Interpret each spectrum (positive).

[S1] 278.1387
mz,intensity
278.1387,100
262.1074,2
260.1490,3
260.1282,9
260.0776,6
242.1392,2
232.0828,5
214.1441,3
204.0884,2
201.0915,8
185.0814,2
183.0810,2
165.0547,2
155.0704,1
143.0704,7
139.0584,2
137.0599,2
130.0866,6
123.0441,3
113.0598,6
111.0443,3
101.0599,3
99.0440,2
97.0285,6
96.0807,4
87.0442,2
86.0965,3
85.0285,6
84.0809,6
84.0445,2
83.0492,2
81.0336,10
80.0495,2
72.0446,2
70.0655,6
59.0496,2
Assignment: Fragments: 260.1282 C15H18NO3+, 201.0915 C13H13O2+, 143.0704 C7H11O3+, 130.0866 C6H12NO2+, 97.0285 C5H5O2+, 81.0336 C5H5O+. Composition C15H20NO4+; not identified further. Observed at 0.5 min.

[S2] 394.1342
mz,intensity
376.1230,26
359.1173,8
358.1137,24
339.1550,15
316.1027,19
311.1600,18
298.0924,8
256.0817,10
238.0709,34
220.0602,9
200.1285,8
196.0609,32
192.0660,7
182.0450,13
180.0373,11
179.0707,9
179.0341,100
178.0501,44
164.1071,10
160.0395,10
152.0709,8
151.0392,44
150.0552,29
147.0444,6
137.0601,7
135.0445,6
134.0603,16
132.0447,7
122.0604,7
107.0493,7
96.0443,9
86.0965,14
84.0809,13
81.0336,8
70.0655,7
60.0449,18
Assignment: Fragment formulas: 179.0341 C9H7O4+, 178.0501 C9H8NO3+, 151.0392 C8H7O3+. Composition C15H24NO11+; not identified further. Observed at 0.4 min.

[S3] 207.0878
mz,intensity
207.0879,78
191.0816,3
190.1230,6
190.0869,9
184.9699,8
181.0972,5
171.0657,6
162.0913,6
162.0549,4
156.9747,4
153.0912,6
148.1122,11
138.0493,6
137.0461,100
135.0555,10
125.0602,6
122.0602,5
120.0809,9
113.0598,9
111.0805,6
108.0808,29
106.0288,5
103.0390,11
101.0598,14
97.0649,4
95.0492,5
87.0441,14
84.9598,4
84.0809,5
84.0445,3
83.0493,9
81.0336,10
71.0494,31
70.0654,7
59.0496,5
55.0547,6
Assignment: Fragment formulas: 137.0461 C5H5N4O+, 108.0808 C7H10N+, 71.0494 C4H7O+. C9H11N4O2+; most likely C9H10N4O2 as [M+H]+. No structure assigned. Observed at 0.6 min.

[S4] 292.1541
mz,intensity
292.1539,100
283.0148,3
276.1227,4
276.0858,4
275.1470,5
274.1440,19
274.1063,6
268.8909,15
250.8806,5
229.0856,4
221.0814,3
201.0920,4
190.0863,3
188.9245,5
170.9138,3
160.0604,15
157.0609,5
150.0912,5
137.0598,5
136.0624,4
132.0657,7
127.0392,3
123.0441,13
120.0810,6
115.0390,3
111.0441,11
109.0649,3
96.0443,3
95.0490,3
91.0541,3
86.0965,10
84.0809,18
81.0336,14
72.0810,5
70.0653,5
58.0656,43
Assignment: Composition C16H22NO4+; not identified further. Observed at 0.6 min.

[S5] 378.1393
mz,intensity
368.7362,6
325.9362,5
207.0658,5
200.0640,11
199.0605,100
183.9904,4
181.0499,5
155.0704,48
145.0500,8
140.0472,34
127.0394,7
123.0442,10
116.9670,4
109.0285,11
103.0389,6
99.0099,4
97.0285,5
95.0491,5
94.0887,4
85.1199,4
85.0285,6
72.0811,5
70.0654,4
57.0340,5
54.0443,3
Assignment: Fragments: 199.0605 C9H11O5+, 155.0704 C8H11O3+, 109.0285 C6H5O2+. Composition C15H24NO10+; not identified further. Observed at 1.0 min.

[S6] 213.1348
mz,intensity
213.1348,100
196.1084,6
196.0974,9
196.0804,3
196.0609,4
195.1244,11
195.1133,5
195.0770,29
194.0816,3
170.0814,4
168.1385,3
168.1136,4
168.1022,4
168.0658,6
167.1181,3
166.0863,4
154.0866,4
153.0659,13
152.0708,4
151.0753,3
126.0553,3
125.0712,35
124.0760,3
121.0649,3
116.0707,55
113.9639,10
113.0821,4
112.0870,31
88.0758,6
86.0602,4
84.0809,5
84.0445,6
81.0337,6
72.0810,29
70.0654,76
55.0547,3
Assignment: Peaks explained: 125.0712 C6H9N2O+, 116.0707 C5H10NO2+, 70.0654 C4H8N+. Composition C9H17N4O2+; not identified further. Observed at 0.4 min.

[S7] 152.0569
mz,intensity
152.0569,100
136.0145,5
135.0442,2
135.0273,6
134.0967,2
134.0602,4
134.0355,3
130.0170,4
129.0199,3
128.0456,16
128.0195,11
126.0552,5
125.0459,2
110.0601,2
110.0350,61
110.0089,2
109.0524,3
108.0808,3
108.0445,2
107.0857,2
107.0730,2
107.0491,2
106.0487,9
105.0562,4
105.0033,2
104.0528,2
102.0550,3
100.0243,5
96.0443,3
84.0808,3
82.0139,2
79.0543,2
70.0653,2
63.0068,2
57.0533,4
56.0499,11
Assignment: Main product ions: 110.0350 C4H4N3O+, 56.0499 C3H6N+. Composition C5H6N5O+; not identified further. Observed at 0.3 min.

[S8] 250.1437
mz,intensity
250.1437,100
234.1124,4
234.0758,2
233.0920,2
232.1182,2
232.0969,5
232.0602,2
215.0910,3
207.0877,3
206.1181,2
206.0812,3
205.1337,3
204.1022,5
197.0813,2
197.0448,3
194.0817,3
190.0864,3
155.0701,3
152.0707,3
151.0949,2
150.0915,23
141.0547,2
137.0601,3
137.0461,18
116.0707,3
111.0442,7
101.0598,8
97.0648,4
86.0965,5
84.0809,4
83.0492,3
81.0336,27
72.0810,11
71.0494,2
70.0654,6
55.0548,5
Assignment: Composition C14H20NO3+; not identified further. Observed at 0.6 min.
